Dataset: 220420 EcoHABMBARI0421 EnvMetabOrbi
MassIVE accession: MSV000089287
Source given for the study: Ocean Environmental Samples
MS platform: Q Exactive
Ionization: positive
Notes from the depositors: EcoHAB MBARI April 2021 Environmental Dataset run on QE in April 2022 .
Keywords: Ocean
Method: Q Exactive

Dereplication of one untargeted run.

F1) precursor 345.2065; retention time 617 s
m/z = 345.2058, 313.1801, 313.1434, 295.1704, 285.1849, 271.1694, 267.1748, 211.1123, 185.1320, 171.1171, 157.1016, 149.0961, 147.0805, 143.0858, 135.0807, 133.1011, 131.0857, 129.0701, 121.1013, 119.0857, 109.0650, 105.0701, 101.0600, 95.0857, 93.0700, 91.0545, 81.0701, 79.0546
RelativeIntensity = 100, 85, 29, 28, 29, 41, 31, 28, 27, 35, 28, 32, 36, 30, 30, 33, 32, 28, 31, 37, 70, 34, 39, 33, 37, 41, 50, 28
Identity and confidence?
Level 3: related to the [M+H]+ ion of Plomestane, C#CCC12CCC(=O)C=C1CCC1C3CCC(=O)C3(C)CCC12, with +H2O2 (+34.0055 Da). 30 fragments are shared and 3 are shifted. Ion C21H29O4+, neutral C21H28O4. The formula is firmer than the structure.
Fragment ions: 79.0546 C6H7+ | 81.0701 C6H9+ | 91.0545 C7H7+ | 93.0700 C7H9+ | 95.0857 C7H11+ | 101.0600 C5H9O2+ | 105.0701 C8H9+ | 109.0650 C7H9O+ | 119.0857 C9H11+ | 121.1013 C9H13+ | 129.0701 C10H9+ | 131.0857 C10H11+ | 133.1011 C10H13+ | 143.0858 C11H11+ | 147.0805 C10H11O+ loss of C11H18O3 | 149.0961 C10H13O+ loss of C11H16O3 | 157.1016 C12H13+ loss of C9H16O4 | 171.1171 C13H15+ loss of C8H14O4 | 267.1748 C19H23O+ loss of C2H6O3 | 271.1694 C18H23O2+ loss of C3H6O2 | 345.2058 C21H29O4+ (precursor)

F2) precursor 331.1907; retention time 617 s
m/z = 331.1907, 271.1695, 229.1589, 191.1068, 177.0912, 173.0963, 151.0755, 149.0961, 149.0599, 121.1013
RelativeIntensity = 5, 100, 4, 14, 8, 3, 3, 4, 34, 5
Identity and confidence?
Composition C20H27O4+; not identified further.
Fragment ions: 121.1013 C9H13+ | 149.0599 C9H9O2+ loss of C11H18O2 | 149.0961 C10H13O+ loss of C10H14O3 | 177.0912 C11H13O2+ loss of C9H14O2 | 191.1068 C12H15O2+ loss of C8H12O2 | 229.1589 C16H21O+ loss of C4H6O3 | 271.1695 C18H23O2+ loss of C2H4O2 | 331.1907 C20H27O4+ (precursor)

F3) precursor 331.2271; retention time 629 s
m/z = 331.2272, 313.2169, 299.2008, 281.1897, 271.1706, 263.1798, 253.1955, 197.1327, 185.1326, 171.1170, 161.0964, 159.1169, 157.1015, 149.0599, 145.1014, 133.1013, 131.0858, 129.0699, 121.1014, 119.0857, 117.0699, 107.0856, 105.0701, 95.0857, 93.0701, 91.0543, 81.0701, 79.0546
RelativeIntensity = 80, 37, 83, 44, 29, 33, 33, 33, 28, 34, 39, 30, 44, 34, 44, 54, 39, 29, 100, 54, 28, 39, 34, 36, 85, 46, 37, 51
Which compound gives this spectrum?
Composition C21H31O3+; not identified further.
Fragment ions: 79.0546 C6H7+ | 81.0701 C6H9+ | 91.0543 C7H7+ | 93.0701 C7H9+ | 95.0857 C7H11+ | 105.0701 C8H9+ | 107.0856 C8H11+ | 117.0699 C9H9+ | 119.0857 C9H11+ | 121.1014 C9H13+ | 129.0699 C10H9+ | 131.0858 C10H11+ | 133.1013 C10H13+ loss of C11H18O3 | 145.1014 C11H13+ loss of C10H18O3 | 149.0599 C9H9O2+ loss of C12H22O | 157.1015 C12H13+ loss of C9H18O3 | 159.1169 C12H15+ loss of C9H16O3 | 161.0964 C11H13O+ loss of C10H18O2 | 171.1170 C13H15+ loss of C8H16O3 | 185.1326 C14H17+ loss of C7H14O3 | 197.1327 C15H17+ loss of C6H14O3 | 253.1955 C19H25+ loss of C2H6O3 | 263.1798 C20H23+ loss of CH8O3 | 281.1897 C20H25O+ loss of CH6O2 | 299.2008 C20H27O2+ loss of CH4O | 313.2169 C21H29O2+ loss of H2O | 331.2272 C21H31O3+ (precursor)
